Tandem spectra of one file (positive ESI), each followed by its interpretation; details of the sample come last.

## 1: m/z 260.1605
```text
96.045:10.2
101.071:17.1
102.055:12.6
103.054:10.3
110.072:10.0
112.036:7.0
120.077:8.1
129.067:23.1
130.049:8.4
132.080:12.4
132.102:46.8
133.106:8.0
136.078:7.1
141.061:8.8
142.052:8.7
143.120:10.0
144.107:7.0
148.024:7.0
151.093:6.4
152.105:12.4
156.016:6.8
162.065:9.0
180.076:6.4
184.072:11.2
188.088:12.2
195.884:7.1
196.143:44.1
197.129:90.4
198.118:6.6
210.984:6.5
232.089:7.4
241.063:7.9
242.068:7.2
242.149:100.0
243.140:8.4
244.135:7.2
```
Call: Assigned ions: 242.149 C11H20N3O3+, 197.129 C10H17N2O2+, 132.102 C6H14NO2+. Ion C11H22N3O4+, likely [M+H]+ of C11H21N3O4; structure open. Class: Carboxylic acids and derivatives. RT = 0.6 min

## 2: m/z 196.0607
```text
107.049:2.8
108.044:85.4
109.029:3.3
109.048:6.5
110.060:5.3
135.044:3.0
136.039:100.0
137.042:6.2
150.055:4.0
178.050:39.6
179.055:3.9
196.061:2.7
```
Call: Tentative: N-Acetyl Mesalazine (C9H9NO4, [M+H]+), CC(=O)Nc1ccc(O)c(C(=O)O)c1, or a close isomer. Class: Benzenoids / Benzene and substituted derivatives. RT = 1.9 min

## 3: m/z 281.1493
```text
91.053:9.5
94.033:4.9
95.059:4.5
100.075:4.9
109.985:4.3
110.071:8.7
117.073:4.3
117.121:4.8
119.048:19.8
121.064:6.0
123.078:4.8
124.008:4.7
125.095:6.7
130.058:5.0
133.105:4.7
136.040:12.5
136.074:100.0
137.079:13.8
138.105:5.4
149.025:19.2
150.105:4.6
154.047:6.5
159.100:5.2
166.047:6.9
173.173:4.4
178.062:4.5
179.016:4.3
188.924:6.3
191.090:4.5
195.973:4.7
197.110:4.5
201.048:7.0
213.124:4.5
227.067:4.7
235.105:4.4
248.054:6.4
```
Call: Ion C14H21N2O4+, likely [M+H]+ of C14H20N2O4; structure open. Class: Carboxylic acids and derivatives. RT = 0.8 min

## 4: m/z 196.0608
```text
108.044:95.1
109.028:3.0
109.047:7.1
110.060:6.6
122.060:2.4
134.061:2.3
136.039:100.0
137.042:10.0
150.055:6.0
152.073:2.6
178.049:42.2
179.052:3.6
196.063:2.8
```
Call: C9H9NO4, [M+H]+: N-Acetyl Mesalazine or an isomer (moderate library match). CC(=O)Nc1ccc(O)c(C(=O)O)c1. Compound class: Benzene and substituted derivatives. RT = 2.0 min

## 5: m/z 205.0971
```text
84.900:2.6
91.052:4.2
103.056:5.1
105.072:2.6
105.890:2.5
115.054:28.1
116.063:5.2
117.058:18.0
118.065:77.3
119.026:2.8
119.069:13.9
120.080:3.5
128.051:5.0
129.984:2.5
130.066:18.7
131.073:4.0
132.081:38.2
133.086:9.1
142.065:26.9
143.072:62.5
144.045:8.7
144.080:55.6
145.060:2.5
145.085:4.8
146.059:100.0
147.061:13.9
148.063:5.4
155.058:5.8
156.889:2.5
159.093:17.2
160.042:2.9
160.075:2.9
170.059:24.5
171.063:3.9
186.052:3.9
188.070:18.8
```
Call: Assigned ions: 146.059 C9H8NO+, 118.065 C8H8N+. C11H12N2O2, seen as [M+H]+. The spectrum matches Tryptophan, NC(Cc1c[nH]c2ccccc12)C(=O)O (MSI level 2). Class: Organoheterocyclic compounds / Indoles and derivatives. RT = 1.0 min

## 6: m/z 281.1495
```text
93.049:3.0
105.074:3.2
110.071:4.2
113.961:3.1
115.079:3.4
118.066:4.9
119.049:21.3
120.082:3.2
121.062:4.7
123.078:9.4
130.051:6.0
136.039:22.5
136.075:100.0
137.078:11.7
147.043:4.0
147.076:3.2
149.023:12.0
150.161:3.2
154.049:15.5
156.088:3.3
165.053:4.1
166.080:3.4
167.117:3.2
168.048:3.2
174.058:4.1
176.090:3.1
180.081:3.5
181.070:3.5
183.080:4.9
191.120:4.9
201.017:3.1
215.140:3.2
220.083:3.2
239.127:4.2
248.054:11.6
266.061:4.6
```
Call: Ion C14H21N2O4+, likely [M+H]+ of C14H20N2O4; structure open. Class: Carboxylic acids and derivatives. RT = 0.7 min.
Structure candidates for C14H20N2O4 [M+H]+, most likely first: Tyrosyl-Valine, CC(C)C(NC(=O)C(N)Cc1ccc(O)cc1)C(=O)O: 0.05 | CCCC(NC(=O)C(N)Cc1ccc(O)cc1)C(=O)O (in silico): 0.05 | CCCC(N)C(=O)NC(Cc1ccc(O)cc1)C(=O)O: 0.04 | other: 0.86

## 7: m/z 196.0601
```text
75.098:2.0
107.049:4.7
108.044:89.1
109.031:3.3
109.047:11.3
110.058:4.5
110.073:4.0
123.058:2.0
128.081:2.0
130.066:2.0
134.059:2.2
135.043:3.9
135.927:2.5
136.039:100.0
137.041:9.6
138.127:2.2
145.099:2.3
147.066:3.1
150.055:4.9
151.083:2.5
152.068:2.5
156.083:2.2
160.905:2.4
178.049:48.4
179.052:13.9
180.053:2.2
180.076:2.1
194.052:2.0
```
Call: Level 3: C9H9NO4 | [M+H]+ | N-Acetyl Mesalazine or isomer | c1cc(O)c(C(=O)O)cc1NC(C)=O. Compound class: Benzenoids > Benzene and substituted derivatives. RT = 1.9 min

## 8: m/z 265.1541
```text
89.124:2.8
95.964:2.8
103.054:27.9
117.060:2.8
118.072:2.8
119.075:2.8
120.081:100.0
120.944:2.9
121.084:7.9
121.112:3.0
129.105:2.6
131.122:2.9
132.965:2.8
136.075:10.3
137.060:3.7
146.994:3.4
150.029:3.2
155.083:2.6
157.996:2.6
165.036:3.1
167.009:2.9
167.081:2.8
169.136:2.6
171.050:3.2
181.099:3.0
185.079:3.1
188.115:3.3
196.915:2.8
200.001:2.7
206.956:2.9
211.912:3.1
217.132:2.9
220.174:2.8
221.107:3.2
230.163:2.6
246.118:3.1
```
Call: Ion C14H21N2O3+, likely [M+H]+ of C14H20N2O3; structure open. Class: Carboxylic acids and derivatives. RT = 1.5 min

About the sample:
Source: Homo sapiens
MS platform: maXis
Preparation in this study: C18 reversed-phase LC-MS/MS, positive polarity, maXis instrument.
Sample: method: C18 LC-MS/MS, positive mode, maXis; material: stool; clinical group: inflammatory bowel disease
Study: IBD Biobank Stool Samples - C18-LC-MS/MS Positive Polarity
